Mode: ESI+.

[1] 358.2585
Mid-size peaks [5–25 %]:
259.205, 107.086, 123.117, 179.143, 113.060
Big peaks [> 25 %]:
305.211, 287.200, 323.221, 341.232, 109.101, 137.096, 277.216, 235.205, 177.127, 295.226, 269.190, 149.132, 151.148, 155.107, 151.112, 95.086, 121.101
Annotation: Ion formula C19H36NO5+; adduct and structure open. (p = 1.00). Observed at 553 s.
Assigned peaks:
- 95.086 = C7H11+
- 107.086 = C8H11+
- 109.101 = C8H13+
- 113.060 = C6H9O2+
- 123.117 = C9H15+
- 149.132 = C11H17+
- 151.112 = C10H15O+
- 151.148 = C11H19+
- 155.107 = C9H15O2+
- 177.127 = C12H17O+
- 179.143 = C12H19O+
- 235.205 = C16H27O+
- 259.205 = C18H27O+ (CH9NO4 lost)
- 269.190 = C19H25O+ (H11NO4 lost)
- 277.216 = C18H29O2+ (CH7NO3 lost)
- 287.200 = C19H27O2+ (H9NO3 lost)
- 295.226 = C18H31O3+ (CH5NO2 lost)
- 305.211 = C19H29O3+ (2 H2O + NH3 lost)
- 323.221 = C19H31O4+ (H2O + NH3 lost)
- 341.232 = C19H33O5+ (NH3 lost)

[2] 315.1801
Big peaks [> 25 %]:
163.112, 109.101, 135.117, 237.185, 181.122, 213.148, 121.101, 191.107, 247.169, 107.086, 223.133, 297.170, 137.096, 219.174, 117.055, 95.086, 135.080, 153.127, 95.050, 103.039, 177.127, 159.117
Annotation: C16H27O6+; most likely C16H26O6 as [M+H]+. No structure assigned. (p = 0.84). Observed at 554 s.
Assigned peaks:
- 95.050 = C6H7O+
- 95.086 = C7H11+
- 103.039 = C4H7O3+
- 107.086 = C8H11+
- 109.101 = C8H13+
- 117.055 = C5H9O3+
- 135.080 = C9H11O+
- 135.117 = C10H15+
- 153.127 = C10H17O+
- 159.117 = C12H15+
- 163.112 = C11H15O+
- 177.127 = C12H17O+
- 181.122 = C11H17O2+
- 213.148 = C12H21O3+
- 219.174 = C15H23O+ (CH4O5 lost)
- 223.133 = C13H19O3+ (C3H8O3 lost)
- 237.185 = C15H25O2+ (CH2O4 lost)
- 297.170 = C16H25O5+ (H2O lost)

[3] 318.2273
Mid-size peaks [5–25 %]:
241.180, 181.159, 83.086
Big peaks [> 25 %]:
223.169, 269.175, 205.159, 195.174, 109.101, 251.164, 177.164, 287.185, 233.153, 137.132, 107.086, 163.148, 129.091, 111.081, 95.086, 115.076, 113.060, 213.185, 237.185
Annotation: Ion formula C16H32NO5+; adduct and structure open. (p = 1.00). Observed at 554 s.
Assigned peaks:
- 83.086 = C6H11+
- 95.086 = C7H11+
- 107.086 = C8H11+
- 109.101 = C8H13+
- 111.081 = C7H11O+
- 113.060 = C6H9O2+
- 115.076 = C6H11O2+
- 129.091 = C7H13O2+
- 137.132 = C10H17+
- 163.148 = C12H19+
- 177.164 = C13H21+
- 181.159 = C12H21O+
- 195.174 = C13H23O+
- 205.159 = C14H21O+
- 213.185 = C13H25O2+
- 223.169 = C14H23O2+ (C2H9NO3 lost)
- 233.153 = C15H21O2+ (CH11NO3 lost)
- 237.185 = C15H25O2+ (CH7NO3 lost)
- 241.180 = C14H25O3+ (C2H7NO2 lost)
- 251.164 = C15H23O3+ (CH9NO2 lost)
- 269.175 = C15H25O4+ (CH7NO lost)
- 287.185 = C15H27O5+ (CH5N lost)

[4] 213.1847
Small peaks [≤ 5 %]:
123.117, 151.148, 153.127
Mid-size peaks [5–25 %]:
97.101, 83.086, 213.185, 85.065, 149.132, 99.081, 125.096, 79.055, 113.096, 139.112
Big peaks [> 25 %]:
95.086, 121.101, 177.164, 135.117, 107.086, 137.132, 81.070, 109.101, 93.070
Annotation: Ion formula C13H25O2+; adduct and structure open. (p = 1.00). Observed at 555 s.
Assigned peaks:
- 79.055 = C6H7+
- 81.070 = C6H9+
- 83.086 = C6H11+
- 85.065 = C5H9O+
- 93.070 = C7H9+
- 95.086 = C7H11+
- 97.101 = C7H13+
- 99.081 = C6H11O+
- 107.086 = C8H11+
- 109.101 = C8H13+
- 113.096 = C7H13O+
- 123.117 = C9H15+ (C4H10O2 lost)
- 125.096 = C8H13O+ (C5H12O lost)
- 135.117 = C10H15+ (C3H10O2 lost)
- 137.132 = C10H17+ (C3H8O2 lost)
- 139.112 = C9H15O+ (C4H10O lost)
- 149.132 = C11H17+ (C2H8O2 lost)
- 151.148 = C11H19+ (C2H6O2 lost)
- 153.127 = C10H17O+ (C3H8O lost)
- 177.164 = C13H21+ (2 H2O lost)
- 213.185 = C13H25O2+ precursor

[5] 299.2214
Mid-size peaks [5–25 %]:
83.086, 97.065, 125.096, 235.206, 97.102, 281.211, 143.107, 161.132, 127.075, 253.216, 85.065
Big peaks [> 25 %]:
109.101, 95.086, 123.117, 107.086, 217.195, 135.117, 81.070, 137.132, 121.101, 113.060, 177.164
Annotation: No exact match. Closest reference: Brassylic acid, O=C(O)CCCCCCCCCCCC(=O)O ([M+H]+ 245.1747), shifted by +54.0470 (+C4H6). Likely C17H30O4, observed as [M+H]+. The scaffold is a hypothesis. Observed at 555 s.
Assigned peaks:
- 81.070 = C6H9+
- 83.086 = C6H11+
- 85.065 = C5H9O+
- 95.086 = C7H11+
- 97.065 = C6H9O+
- 97.102 = C7H13+
- 107.086 = C8H11+
- 109.101 = C8H13+
- 123.117 = C9H15+
- 125.096 = C8H13O+
- 135.117 = C10H15+
- 137.132 = C10H17+
- 161.132 = C12H17+
- 177.164 = C13H21+
- 217.195 = C16H25+ (CH6O4 lost)
- 235.206 = C16H27O+ (CH2O2 + H2O lost)
- 253.216 = C16H29O2+ (CH2O2 lost)
- 281.211 = C17H29O3+ (H2O lost)

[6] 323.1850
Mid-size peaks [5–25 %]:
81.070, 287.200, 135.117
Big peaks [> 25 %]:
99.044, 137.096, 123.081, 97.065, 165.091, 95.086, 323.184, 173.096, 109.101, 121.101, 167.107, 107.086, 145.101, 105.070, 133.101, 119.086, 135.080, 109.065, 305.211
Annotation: Unassigned. Observed at 557 s.

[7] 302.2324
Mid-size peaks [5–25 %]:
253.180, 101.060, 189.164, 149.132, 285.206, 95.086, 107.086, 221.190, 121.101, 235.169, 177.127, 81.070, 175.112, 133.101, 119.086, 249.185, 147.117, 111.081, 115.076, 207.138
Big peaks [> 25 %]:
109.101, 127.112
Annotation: Ion formula C16H32NO4+; adduct and structure open. (p = 1.00). Observed at 560 s.
Assigned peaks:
- 81.070 = C6H9+
- 95.086 = C7H11+
- 101.060 = C5H9O2+
- 107.086 = C8H11+
- 109.101 = C8H13+
- 111.081 = C7H11O+
- 115.076 = C6H11O2+
- 119.086 = C9H11+
- 127.112 = C8H15O+
- 147.117 = C11H15+
- 149.132 = C11H17+
- 189.164 = C14H21+
- 207.138 = C13H19O2+ (C3H13NO2 lost)
- 221.190 = C15H25O+ (CH7NO3 lost)
- 235.169 = C15H23O2+ (CH9NO2 lost)
- 249.185 = C16H25O2+ (2 H2O + NH3 lost)
- 253.180 = C15H25O3+ (CH7NO lost)
- 285.206 = C16H29O4+ (NH3 lost)

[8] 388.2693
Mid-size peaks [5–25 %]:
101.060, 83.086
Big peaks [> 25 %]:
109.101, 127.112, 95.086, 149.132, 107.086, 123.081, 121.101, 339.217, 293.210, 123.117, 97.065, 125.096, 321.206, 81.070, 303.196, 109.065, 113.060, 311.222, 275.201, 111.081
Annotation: Ion formula C20H38NO6+; adduct and structure open. (p = 1.00). Observed at 563 s.
Assigned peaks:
- 81.070 = C6H9+
- 83.086 = C6H11+
- 95.086 = C7H11+
- 97.065 = C6H9O+
- 101.060 = C5H9O2+
- 107.086 = C8H11+
- 109.065 = C7H9O+
- 109.101 = C8H13+
- 111.081 = C7H11O+
- 113.060 = C6H9O2+
- 123.117 = C9H15+
- 125.096 = C8H13O+
- 127.112 = C8H15O+
- 149.132 = C11H17+
- 275.201 = C18H27O2+
- 303.196 = C19H27O3+ (CH11NO3 lost)
- 311.222 = C18H31O4+ (C2H7NO2 lost)
- 321.206 = C19H29O4+ (CH9NO2 lost)
- 339.217 = C19H31O5+ (CH7NO lost)

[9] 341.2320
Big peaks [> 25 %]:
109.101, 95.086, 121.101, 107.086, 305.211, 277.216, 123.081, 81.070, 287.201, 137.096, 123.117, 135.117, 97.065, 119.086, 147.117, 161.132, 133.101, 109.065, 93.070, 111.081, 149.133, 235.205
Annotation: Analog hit: FA 18:2;O3 | [M+H-H2O]+ | delta +30.0106 | +CH2O. Ion formula C19H33O5+. Treat the relationship as a lead only. Observed at 564 s.
Assigned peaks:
- 81.070 = C6H9+
- 93.070 = C7H9+
- 95.086 = C7H11+
- 97.065 = C6H9O+
- 107.086 = C8H11+
- 109.065 = C7H9O+
- 109.101 = C8H13+
- 111.081 = C7H11O+
- 119.086 = C9H11+
- 123.117 = C9H15+
- 135.117 = C10H15+
- 147.117 = C11H15+
- 149.133 = C11H17+
- 161.132 = C12H17+
- 287.201 = C19H27O2+ (3 H2O lost)
- 305.211 = C19H29O3+ (2 H2O lost)

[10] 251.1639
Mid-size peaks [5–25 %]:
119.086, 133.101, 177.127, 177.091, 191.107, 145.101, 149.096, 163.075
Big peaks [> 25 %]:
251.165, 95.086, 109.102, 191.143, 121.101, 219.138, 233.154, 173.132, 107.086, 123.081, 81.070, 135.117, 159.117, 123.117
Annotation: Level 3: related to the [M+H-H2O]+ ion of 5-hydroxyculmorin, CC1(C)C(O)CCC2(C)C3C(O)CC2(C)C(O)C31, with +O -H2 (+13.9793 Da). Ion formula C15H23O3+. Most simply CH2 oxidized to a carbonyl, position undetermined. The link is tentative. Observed at 568 s.
Assigned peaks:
- 81.070 = C6H9+
- 95.086 = C7H11+
- 107.086 = C8H11+
- 109.102 = C8H13+
- 119.086 = C9H11+
- 123.117 = C9H15+
- 135.117 = C10H15+
- 145.101 = C11H13+
- 149.096 = C10H13O+
- 159.117 = C12H15+ (C3H8O3 lost)
- 163.075 = C10H11O2+ (C5H12O lost)
- 173.132 = C13H17+ (C2H6O3 lost)
- 177.091 = C11H13O2+ (C4H10O lost)
- 191.143 = C13H19O+ (C2H4O2 lost)
- 233.154 = C15H21O2+ (H2O lost)
- 251.165 = C15H23O3+ precursor

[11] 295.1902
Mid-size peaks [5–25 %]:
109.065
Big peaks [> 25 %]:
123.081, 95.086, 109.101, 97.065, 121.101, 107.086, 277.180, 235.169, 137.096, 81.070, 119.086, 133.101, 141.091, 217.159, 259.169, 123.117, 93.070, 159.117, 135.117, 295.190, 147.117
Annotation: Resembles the [M+H-H2O]+ spectrum of 5-hydroxyculmorin (CC1(C)C(O)CCC2(C)C3C(O)CC2(C)C(O)C31, m/z 237.1849); the precursor differs by +C2H2O2. Ion formula C17H27O4+. The scaffold is a hypothesis. Observed at 568 s.
Assigned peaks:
- 81.070 = C6H9+
- 93.070 = C7H9+
- 95.086 = C7H11+
- 97.065 = C6H9O+
- 107.086 = C8H11+
- 109.065 = C7H9O+
- 109.101 = C8H13+
- 119.086 = C9H11+
- 123.117 = C9H15+
- 135.117 = C10H15+
- 141.091 = C8H13O2+
- 147.117 = C11H15+
- 159.117 = C12H15+
- 235.169 = C15H23O2+ (C2H4O2 lost)
- 259.169 = C17H23O2+ (2 H2O lost)
- 277.180 = C17H25O3+ (H2O lost)
- 295.190 = C17H27O4+ precursor

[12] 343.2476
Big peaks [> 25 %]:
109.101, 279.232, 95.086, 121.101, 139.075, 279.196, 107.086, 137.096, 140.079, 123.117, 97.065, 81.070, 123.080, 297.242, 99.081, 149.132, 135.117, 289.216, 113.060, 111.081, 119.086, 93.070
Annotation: C19H35O5+; most likely C19H34O5 as [M+H]+. No structure assigned. (p = 0.93). Observed at 571 s.
Assigned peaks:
- 81.070 = C6H9+
- 93.070 = C7H9+
- 95.086 = C7H11+
- 97.065 = C6H9O+
- 99.081 = C6H11O+
- 107.086 = C8H11+
- 109.101 = C8H13+
- 111.081 = C7H11O+
- 113.060 = C6H9O2+
- 119.086 = C9H11+
- 123.117 = C9H15+
- 135.117 = C10H15+
- 139.075 = C8H11O2+
- 149.132 = C11H17+
- 279.196 = C17H27O3+ (C2H8O2 lost)
- 279.232 = C18H31O2+ (CH2O2 + H2O lost)
- 289.216 = C19H29O2+ (3 H2O lost)
- 297.242 = C18H33O3+ (CH2O2 lost)

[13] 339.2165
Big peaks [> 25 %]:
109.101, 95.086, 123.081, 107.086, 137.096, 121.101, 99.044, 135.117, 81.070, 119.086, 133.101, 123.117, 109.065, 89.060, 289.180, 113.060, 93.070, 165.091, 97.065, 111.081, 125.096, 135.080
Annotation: Ion formula C19H31O5+; adduct and structure open. (p = 0.99). Observed at 572 s.
Assigned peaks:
- 81.070 = C6H9+
- 93.070 = C7H9+
- 95.086 = C7H11+
- 97.065 = C6H9O+
- 99.044 = C5H7O2+
- 107.086 = C8H11+
- 109.065 = C7H9O+
- 109.101 = C8H13+
- 111.081 = C7H11O+
- 113.060 = C6H9O2+
- 119.086 = C9H11+
- 123.117 = C9H15+
- 125.096 = C8H13O+
- 135.080 = C9H11O+
- 135.117 = C10H15+
- 165.091 = C10H13O2+
- 289.180 = C18H25O3+ (CH6O2 lost)

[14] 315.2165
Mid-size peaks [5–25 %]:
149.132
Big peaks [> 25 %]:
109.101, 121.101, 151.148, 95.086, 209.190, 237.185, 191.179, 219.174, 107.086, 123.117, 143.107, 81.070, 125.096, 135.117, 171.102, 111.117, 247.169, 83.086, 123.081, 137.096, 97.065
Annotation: C17H31O5+; most likely C17H30O5 as [M+H]+. No structure assigned. (p = 0.89). Observed at 574 s.
Assigned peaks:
- 81.070 = C6H9+
- 83.086 = C6H11+
- 95.086 = C7H11+
- 97.065 = C6H9O+
- 107.086 = C8H11+
- 109.101 = C8H13+
- 111.117 = C8H15+
- 123.117 = C9H15+
- 125.096 = C8H13O+
- 135.117 = C10H15+
- 143.107 = C8H15O2+
- 149.132 = C11H17+
- 151.148 = C11H19+
- 171.102 = C9H15O3+
- 191.179 = C14H23+
- 209.190 = C14H25O+
- 219.174 = C15H23O+ (C2H8O4 lost)
- 237.185 = C15H25O2+ (C2H6O3 lost)
- 247.169 = C16H23O2+ (CH8O3 lost)

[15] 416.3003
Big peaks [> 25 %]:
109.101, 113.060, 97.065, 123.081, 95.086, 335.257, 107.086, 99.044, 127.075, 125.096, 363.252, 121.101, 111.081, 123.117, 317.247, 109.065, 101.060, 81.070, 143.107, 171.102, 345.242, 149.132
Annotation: C22H42NO6+; most likely C22H38O6 as [M+NH4]+. No structure assigned. (p = 0.90). Observed at 574 s.
Assigned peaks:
- 81.070 = C6H9+
- 95.086 = C7H11+
- 97.065 = C6H9O+
- 99.044 = C5H7O2+
- 101.060 = C5H9O2+
- 107.086 = C8H11+
- 109.065 = C7H9O+
- 109.101 = C8H13+
- 111.081 = C7H11O+
- 113.060 = C6H9O2+
- 123.117 = C9H15+
- 125.096 = C8H13O+
- 127.075 = C7H11O2+
- 143.107 = C8H15O2+
- 149.132 = C11H17+
- 171.102 = C9H15O3+
- 317.247 = C21H33O2+ (CH9NO4 lost)
- 335.257 = C21H35O3+ (CH7NO3 lost)
- 345.242 = C22H33O3+ (H9NO3 lost)
- 363.252 = C22H35O4+ (2 H2O + NH3 lost)

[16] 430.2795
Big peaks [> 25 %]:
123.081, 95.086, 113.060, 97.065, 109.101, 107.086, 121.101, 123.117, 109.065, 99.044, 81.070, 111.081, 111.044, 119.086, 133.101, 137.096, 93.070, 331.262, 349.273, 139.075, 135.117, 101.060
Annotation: Ion formula probably C22H40NO7+. (p = 0.80). Observed at 575 s.
Assigned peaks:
- 81.070 = C6H9+
- 93.070 = C7H9+
- 95.086 = C7H11+
- 97.065 = C6H9O+
- 99.044 = C5H7O2+
- 101.060 = C5H9O2+
- 107.086 = C8H11+
- 109.065 = C7H9O+
- 109.101 = C8H13+
- 111.044 = C6H7O2+
- 111.081 = C7H11O+
- 113.060 = C6H9O2+
- 119.086 = C9H11+
- 123.117 = C9H15+
- 135.117 = C10H15+
- 139.075 = C8H11O2+

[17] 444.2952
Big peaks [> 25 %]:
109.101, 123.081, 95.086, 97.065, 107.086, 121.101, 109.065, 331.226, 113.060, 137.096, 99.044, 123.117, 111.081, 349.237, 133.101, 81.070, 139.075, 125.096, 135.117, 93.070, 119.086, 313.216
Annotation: Ion formula probably C23H42NO7+. (p = 0.82). Observed at 575 s.
Assigned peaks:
- 81.070 = C6H9+
- 93.070 = C7H9+
- 95.086 = C7H11+
- 97.065 = C6H9O+
- 99.044 = C5H7O2+
- 107.086 = C8H11+
- 109.065 = C7H9O+
- 109.101 = C8H13+
- 111.081 = C7H11O+
- 113.060 = C6H9O2+
- 119.086 = C9H11+
- 123.117 = C9H15+
- 125.096 = C8H13O+
- 135.117 = C10H15+
- 139.075 = C8H11O2+
- 313.216 = C21H29O2+
- 331.226 = C21H31O3+
- 349.237 = C21H33O4+ (C2H9NO3 lost)

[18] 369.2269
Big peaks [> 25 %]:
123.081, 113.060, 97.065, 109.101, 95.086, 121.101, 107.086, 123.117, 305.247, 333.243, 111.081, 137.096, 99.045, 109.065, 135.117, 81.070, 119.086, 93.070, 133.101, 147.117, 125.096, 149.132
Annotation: Ion formula probably C20H33O6+. Another ion of the same compound would help confirm this. (p = 0.63). Observed at 575 s.
Assigned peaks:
- 81.070 = C6H9+
- 93.070 = C7H9+
- 95.086 = C7H11+
- 97.065 = C6H9O+
- 99.045 = C5H7O2+
- 107.086 = C8H11+
- 109.065 = C7H9O+
- 109.101 = C8H13+
- 111.081 = C7H11O+
- 113.060 = C6H9O2+
- 119.086 = C9H11+
- 123.117 = C9H15+
- 125.096 = C8H13O+
- 135.117 = C10H15+
- 147.117 = C11H15+
- 149.132 = C11H17+

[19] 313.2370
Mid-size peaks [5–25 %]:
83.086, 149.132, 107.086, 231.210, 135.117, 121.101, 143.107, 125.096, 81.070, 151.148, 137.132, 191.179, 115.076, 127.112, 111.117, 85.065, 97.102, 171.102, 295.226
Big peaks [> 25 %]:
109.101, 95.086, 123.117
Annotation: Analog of Nephrosteranic acid (CCCCCCCCCCCC1OC(=O)C(C)C1C(=O)O); mass difference +14.0157, +CH2. So [M+H]+ of C18H32O4. The link is tentative. Observed at 576 s.
Assigned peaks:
- 81.070 = C6H9+
- 83.086 = C6H11+
- 95.086 = C7H11+
- 97.102 = C7H13+
- 107.086 = C8H11+
- 109.101 = C8H13+
- 111.117 = C8H15+
- 123.117 = C9H15+
- 125.096 = C8H13O+
- 135.117 = C10H15+
- 137.132 = C10H17+
- 149.132 = C11H17+
- 151.148 = C11H19+
- 191.179 = C14H23+
- 231.210 = C17H27+ (CH6O4 lost)
- 295.226 = C18H31O3+ (H2O lost)

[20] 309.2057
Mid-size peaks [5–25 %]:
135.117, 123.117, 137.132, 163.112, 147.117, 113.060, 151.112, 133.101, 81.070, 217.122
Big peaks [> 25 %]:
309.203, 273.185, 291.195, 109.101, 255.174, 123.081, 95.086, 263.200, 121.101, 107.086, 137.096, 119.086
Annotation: Unknown. Observed at 577 s.

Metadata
Source given for the study: environmental samples
Acquired on: Q Exactive
Sample: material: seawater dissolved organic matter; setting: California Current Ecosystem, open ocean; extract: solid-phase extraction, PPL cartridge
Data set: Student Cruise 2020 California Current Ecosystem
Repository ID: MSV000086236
